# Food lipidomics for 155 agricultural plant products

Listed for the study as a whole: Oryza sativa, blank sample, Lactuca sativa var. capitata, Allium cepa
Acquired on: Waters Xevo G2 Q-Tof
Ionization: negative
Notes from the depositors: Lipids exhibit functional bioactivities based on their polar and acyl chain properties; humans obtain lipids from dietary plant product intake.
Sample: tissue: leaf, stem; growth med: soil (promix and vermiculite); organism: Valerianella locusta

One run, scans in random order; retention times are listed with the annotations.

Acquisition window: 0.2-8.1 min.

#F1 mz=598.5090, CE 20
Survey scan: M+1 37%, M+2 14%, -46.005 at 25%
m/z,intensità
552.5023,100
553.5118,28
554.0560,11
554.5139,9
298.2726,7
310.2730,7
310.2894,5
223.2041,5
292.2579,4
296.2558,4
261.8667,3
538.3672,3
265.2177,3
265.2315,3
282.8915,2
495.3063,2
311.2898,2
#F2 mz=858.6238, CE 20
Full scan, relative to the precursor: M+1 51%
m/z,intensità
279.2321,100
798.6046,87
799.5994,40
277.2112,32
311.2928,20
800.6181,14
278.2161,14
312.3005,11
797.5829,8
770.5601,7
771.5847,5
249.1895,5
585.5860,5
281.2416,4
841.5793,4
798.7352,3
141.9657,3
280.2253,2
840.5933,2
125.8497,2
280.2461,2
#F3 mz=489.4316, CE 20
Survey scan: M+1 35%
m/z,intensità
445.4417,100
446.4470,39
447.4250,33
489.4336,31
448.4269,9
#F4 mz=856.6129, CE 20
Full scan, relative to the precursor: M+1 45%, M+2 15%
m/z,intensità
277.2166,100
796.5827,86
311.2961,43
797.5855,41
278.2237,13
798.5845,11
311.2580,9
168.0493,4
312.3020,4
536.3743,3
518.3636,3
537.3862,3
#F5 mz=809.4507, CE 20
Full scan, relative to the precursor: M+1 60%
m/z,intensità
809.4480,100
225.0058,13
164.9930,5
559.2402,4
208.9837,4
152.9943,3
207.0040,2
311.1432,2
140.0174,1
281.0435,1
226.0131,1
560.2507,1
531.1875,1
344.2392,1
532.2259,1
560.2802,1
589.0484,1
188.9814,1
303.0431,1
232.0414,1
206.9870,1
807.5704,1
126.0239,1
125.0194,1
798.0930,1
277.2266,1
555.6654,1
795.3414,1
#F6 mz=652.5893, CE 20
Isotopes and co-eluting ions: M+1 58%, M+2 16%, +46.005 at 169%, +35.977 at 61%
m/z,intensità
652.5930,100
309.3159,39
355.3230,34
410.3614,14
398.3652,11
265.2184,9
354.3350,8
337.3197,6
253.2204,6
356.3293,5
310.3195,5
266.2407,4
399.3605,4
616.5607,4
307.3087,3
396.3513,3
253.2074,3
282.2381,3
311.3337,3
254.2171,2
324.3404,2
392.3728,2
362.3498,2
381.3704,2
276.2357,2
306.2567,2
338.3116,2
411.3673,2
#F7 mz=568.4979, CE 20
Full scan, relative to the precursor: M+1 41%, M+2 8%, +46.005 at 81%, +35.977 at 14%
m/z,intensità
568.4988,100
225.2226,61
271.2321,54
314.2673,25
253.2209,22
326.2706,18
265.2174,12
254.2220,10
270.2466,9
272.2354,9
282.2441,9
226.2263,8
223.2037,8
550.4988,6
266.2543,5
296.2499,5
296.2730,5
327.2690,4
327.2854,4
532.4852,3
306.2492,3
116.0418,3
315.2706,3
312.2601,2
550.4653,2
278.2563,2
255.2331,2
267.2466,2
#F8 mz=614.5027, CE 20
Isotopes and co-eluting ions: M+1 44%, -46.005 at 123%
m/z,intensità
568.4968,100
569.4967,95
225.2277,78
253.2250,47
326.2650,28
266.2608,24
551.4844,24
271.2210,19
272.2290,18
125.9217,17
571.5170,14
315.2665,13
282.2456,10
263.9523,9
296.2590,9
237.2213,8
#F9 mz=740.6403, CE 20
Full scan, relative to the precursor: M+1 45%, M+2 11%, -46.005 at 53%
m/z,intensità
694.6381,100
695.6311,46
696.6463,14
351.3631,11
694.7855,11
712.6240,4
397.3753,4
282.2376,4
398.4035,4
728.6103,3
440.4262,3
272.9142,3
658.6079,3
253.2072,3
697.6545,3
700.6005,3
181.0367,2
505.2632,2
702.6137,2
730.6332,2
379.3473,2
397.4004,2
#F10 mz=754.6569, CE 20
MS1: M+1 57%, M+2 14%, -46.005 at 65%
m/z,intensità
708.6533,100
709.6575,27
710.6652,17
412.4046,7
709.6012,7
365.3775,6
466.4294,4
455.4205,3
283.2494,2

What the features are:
F1 (598.5090): Ion formula C35H68NO6-; adduct and structure open. RT = 4.1 min.
Annotated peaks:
- m/z 552.5023 C34H66NO4-
- m/z 310.2730 C19H36NO2-
- m/z 298.2726 C18H36NO2-
F2 (858.6238): Level 3: PC 18:2_20:0 | C46H88NO8P | [M+HCOO]-. RT = 5.1 min.
Annotated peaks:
- m/z 798.6046 C45H85NO8P-
- m/z 585.5860 C37H77O4-
- m/z 311.2928 C20H39O2-
- m/z 279.2321 C18H31O2-
F3 (489.4316): Likely formula C32H58O3 ([M-H]-, ion C32H57O3-). RT = 5.5 min.
Possible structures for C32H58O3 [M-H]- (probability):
- CCCCCCCCCCCCCCCCCCCCCCCCCCCc1cc(O)cc(=O)o1 (in silico) 0.15
- isotenuifolide, C=C1OC(=O)C(=CCCCCCCCCCCCCCCCCCCCCCCCCCC)C1O 0.03
- other 0.82
Annotated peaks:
- m/z 489.4336 C32H57O3- (precursor)
- m/z 447.4250 C30H55O2-
- m/z 445.4417 C31H57O-
F4 (856.6129): Level 3: PC 18:3_20:0 | C46H86NO8P | [M+HCOO]-. RT = 4.8 min.
Annotated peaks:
- m/z 796.5827 C45H83NO8P-
- m/z 311.2961 C20H39O2-
- m/z 311.2580 C19H35O3-
- m/z 277.2166 C18H29O2-
F5 (809.4507): Level 3: SQDG 34:6 | C43H70O12S | [M-H]-. RT = 2.9 min.
Annotated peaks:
- m/z 809.4480 C43H69O12S- (precursor)
- m/z 531.1875 C24H35O11S-
- m/z 311.1432 C23H19O-
F6 (652.5893): Ion formula C40H78NO5-; adduct and structure open. RT = 5.2 min.
Annotated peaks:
- m/z 652.5930 C40H78NO5- (precursor)
- m/z 410.3614 C25H48NO3-
- m/z 398.3652 C24H48NO3-
- m/z 396.3513 C24H46NO3-
- m/z 381.3704 C25H49O2-
- m/z 355.3230 C22H43O3-
- m/z 354.3350 C22H44NO2-
- m/z 311.3337 C21H43O-
- m/z 309.3159 C21H41O-
- m/z 276.2357 C18H30NO-
- m/z 265.2184 C17H29O2-
- m/z 253.2204 C16H29O2-
F7 (568.4979): Ion formula C34H66NO5-; adduct and structure open. RT = 3.9 min.
Annotated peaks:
- m/z 568.4988 C34H66NO5- (precursor)
- m/z 326.2706 C19H36NO3-
- m/z 314.2673 C18H36NO3-
- m/z 282.2441 C17H32NO2-
- m/z 270.2466 C16H32NO2-
- m/z 265.2174 C17H29O2-
- m/z 225.2226 C15H29O-
F8 (614.5027): Ion formula C35H68NO7-; adduct and structure open. RT = 3.9 min.
Annotated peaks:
- m/z 568.4968 C34H66NO5-
- m/z 315.2665 C22H35O-
- m/z 296.2590 C18H34NO2-
- m/z 282.2456 C17H32NO2-
- m/z 237.2213 C16H29O-
F9 (740.6403): C43H85NO5, seen as [M+HCOO]-: Cer 43:1;O4. Only the total of carbons and double bonds is known. RT = 5.9 min.
Annotated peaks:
- m/z 696.6463 C43H86NO5-
- m/z 694.6381 C43H84NO5-
- m/z 658.6079 C43H80NO3-
- m/z 398.4035 C25H52NO2-
- m/z 351.3631 C24H47O-
- m/z 181.0367 C5H9O7-
F10 (754.6569): Ion formula C45H88NO7-; adduct and structure open. RT = 6.2 min.
Annotated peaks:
- m/z 710.6652 C44H88NO5-
- m/z 709.6012 C43H81O7-
- m/z 708.6533 C44H86NO5-
- m/z 466.4294 C29H56NO3-
- m/z 365.3775 C25H49O-
